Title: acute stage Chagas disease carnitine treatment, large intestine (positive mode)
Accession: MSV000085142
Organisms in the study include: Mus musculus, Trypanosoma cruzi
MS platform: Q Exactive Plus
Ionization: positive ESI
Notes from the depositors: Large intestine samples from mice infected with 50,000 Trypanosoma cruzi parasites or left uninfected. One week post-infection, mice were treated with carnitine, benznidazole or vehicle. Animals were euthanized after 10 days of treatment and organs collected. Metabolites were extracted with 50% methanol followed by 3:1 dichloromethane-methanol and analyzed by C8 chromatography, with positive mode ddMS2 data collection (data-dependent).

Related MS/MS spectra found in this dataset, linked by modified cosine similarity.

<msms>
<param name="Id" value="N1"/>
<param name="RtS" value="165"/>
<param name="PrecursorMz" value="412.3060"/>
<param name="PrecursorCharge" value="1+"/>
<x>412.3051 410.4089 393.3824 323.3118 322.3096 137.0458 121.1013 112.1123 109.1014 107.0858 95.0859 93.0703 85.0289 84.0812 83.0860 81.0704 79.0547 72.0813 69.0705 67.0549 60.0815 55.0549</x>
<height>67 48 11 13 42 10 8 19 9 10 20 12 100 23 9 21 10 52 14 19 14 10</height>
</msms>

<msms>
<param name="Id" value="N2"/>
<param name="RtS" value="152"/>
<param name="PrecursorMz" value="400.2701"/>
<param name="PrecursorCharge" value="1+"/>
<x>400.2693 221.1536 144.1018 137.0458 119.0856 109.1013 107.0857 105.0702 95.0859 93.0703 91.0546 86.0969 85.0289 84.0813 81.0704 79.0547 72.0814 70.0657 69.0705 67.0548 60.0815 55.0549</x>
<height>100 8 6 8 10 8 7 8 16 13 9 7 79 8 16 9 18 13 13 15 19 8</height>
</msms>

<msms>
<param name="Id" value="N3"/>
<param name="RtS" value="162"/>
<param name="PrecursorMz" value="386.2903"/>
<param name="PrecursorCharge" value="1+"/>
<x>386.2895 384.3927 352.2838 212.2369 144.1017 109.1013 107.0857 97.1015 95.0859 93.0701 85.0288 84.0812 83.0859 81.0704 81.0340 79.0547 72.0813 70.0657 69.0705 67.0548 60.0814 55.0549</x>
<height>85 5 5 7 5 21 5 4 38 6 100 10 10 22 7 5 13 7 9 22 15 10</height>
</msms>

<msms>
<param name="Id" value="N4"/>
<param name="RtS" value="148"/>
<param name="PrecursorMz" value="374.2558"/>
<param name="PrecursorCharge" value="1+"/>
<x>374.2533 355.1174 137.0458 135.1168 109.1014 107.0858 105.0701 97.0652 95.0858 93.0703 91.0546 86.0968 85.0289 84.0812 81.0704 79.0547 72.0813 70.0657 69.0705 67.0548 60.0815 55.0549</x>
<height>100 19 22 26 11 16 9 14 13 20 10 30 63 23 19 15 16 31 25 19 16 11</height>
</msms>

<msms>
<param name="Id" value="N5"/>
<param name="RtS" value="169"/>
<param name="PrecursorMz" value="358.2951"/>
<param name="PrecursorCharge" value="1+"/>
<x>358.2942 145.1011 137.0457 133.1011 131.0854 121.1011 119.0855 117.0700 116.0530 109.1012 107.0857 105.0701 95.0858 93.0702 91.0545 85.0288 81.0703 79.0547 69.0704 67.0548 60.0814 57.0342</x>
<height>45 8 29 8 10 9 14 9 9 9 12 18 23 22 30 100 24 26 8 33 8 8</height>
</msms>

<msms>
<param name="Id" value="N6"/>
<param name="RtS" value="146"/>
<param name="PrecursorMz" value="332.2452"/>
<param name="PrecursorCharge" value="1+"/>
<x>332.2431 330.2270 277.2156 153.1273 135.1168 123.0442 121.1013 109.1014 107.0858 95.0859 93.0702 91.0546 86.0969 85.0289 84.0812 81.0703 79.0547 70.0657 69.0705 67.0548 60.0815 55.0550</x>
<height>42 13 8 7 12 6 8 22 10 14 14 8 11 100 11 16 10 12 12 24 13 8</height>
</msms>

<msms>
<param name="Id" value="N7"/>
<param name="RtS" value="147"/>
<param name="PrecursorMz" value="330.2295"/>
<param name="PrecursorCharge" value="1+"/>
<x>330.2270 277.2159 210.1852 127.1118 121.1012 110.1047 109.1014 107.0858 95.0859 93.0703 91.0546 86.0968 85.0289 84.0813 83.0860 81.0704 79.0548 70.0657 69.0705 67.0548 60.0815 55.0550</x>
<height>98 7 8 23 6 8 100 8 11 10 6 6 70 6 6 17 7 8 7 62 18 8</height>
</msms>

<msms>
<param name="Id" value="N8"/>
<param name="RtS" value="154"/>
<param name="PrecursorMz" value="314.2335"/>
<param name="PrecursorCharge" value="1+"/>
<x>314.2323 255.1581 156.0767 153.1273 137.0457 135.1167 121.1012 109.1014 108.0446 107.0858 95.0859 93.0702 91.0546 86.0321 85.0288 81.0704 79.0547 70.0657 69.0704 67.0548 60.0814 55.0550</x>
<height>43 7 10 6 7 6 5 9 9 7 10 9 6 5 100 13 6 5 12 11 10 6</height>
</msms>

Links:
N6 to N2: +68.0248, +C4H4O
N3 to N2: +13.9797, +O -H2
N4 to N2: +26.0142, +C2H2
N7 to N6: +2.0157, +H2
N8 to N6: +18.0117, +H2O
N3 to N1: +26.0157, +C2H2
N8 to N5: +44.0616, +C3H8

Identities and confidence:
N2: Main product ions: 85.0289 C4H5O2+, 60.0815 C3H10N+. Level 3: CAR 14:2;O2 | C21H37NO6 | [M+H]+.
N6: Fragments are those of a acylcarnitine. Mass fits CAR 10:0;O, C17H33NO5, as [M+H]+.
N3: Lipid: CAR 14:1;O (C21H39NO5, [M+H]+).
N4: Main product ions: 135.1168 C10H15+, 86.0968 C5H12N+, 85.0289 C4H5O2+, 70.0657 C4H8N+. Lipid: CAR 12:1;O2 (C19H35NO6, [M+H]+).
N7: acylcarnitine; CAR 10:1;O; C17H31NO5; [M+H]+.
N8: Level 3: CAR 10:1 | C17H31NO4 | [M+H]+.
N1: Fragments: 85.0289 C4H5O2+, 72.0813 C4H10N+. CAR 16:2;O, C23H41NO5, [M+H]+; acylcarnitine by its class-specific fragments.
N5: [M+H]+ of CAR 13:0, C20H39NO4 (rule-based lipid annotation).
